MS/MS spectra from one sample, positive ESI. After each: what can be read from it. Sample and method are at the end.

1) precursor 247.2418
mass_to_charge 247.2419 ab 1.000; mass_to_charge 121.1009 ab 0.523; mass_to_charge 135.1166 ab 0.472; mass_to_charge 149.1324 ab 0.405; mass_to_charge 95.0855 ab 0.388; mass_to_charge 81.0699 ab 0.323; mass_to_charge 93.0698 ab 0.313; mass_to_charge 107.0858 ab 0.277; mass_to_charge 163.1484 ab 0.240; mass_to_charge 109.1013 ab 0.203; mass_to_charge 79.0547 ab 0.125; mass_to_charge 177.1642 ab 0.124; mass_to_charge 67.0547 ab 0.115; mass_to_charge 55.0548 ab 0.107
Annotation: The ion is C18H31+. (p = 1.00). It comes off at 417 s.
Peaks:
55.0548 C4H7+
67.0547 C5H7+
79.0547 C6H7+
81.0699 C6H9+
93.0698 C7H9+
95.0855 C7H11+
107.0858 C8H11+
109.1013 C8H13+
121.1009 C9H13+
135.1166 C10H15+
149.1324 C11H17+ loss of C7H14
163.1484 C12H19+ loss of C6H12
177.1642 C13H21+ loss of C5H10
247.2419 C18H31+ (precursor)

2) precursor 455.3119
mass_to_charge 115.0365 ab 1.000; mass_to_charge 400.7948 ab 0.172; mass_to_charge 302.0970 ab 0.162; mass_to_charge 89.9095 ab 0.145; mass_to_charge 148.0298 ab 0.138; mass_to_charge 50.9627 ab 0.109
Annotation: C27H44NaO4+; most likely C27H44O4 as [M+Na]+. No structure assigned. This ion alone may not settle the call. (p = 0.92). It comes off at 419 s.
Peaks:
115.0365 C3H8NaO3+

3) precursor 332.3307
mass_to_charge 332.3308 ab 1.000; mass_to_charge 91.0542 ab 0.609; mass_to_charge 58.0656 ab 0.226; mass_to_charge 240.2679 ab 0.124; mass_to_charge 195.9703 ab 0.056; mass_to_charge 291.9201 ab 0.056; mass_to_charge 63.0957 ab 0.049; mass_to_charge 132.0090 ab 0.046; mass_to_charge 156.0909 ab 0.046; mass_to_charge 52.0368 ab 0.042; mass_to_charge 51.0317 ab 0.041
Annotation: [M]+ of C23H42N: Benzyl-dimethyl-tetradecylammonium, CCCCCCCCCCCCCC[N+](C)(C)Cc1ccccc1, or an isomer much like it. Class: Benzene and substituted derivatives. (p = 0.93). It comes off at 430 s.
Candidates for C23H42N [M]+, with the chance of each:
0.93 Benzyl-dimethyl-tetradecylammonium, CCCCCCCCCCCCCC[N+](C)(C)Cc1ccccc1
0.07 not listed
Peaks:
58.0656 C3H8N+
91.0542 C7H7+
240.2679 C16H34N+ loss of C7H8
332.3308 C23H42N+ (precursor)

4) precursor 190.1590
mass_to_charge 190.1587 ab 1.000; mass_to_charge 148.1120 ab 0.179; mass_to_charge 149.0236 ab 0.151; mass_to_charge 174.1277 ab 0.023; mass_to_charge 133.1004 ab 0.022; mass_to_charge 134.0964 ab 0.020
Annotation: The ion is C13H20N+. (p = 1.00). It comes off at 434 s.
Candidates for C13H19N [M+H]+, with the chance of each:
0.04 3,3-dimethyl-6-propan-2-yl-1,2-dihydroindole, CC(C)c1ccc2c(c1)NCC2(C)C
0.04 2-methyl-8-propan-2-yl-1,2,3,4-tetrahydroquinoline, CC1CCc2cccc(C(C)C)c2N1
0.04 3,3-dimethyl-7-propan-2-yl-1,2-dihydroindole, CC(C)c1cccc2c1NCC2(C)C
0.88 not listed
Peaks:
133.1004 C10H13+ loss of C3H7N
134.0964 C9H12N+ loss of C4H8
148.1120 C10H14N+ loss of C3H6
174.1277 C12H16N+ loss of CH4
190.1587 C13H20N+ (precursor)

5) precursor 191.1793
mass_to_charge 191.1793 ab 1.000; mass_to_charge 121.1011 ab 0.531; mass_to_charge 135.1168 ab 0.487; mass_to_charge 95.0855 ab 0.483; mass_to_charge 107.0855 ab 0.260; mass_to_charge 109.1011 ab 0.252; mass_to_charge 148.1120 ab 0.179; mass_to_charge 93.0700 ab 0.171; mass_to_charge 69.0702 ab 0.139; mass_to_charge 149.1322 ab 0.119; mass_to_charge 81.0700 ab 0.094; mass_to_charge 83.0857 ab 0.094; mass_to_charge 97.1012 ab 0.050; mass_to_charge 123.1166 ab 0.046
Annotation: The ion is C14H23+. (p = 1.00). It comes off at 448 s.
Peaks:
69.0702 C5H9+
81.0700 C6H9+
83.0857 C6H11+
93.0700 C7H9+ loss of C7H14
95.0855 C7H11+ loss of C7H12
97.1012 C7H13+ loss of C7H10
107.0855 C8H11+ loss of C6H12
109.1011 C8H13+ loss of C6H10
121.1011 C9H13+ loss of C5H10
123.1166 C9H15+ loss of C5H8
135.1168 C10H15+ loss of C4H8
149.1322 C11H17+ loss of C3H6
191.1793 C14H23+ (precursor)

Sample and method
Organism or sample type: Rattus
Mass spectrometer: Q Exactive
Preparation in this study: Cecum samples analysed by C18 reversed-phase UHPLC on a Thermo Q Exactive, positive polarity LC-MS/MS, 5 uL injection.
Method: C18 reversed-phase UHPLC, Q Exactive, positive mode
Material: cecum
Study: SEED - Rat Cecum
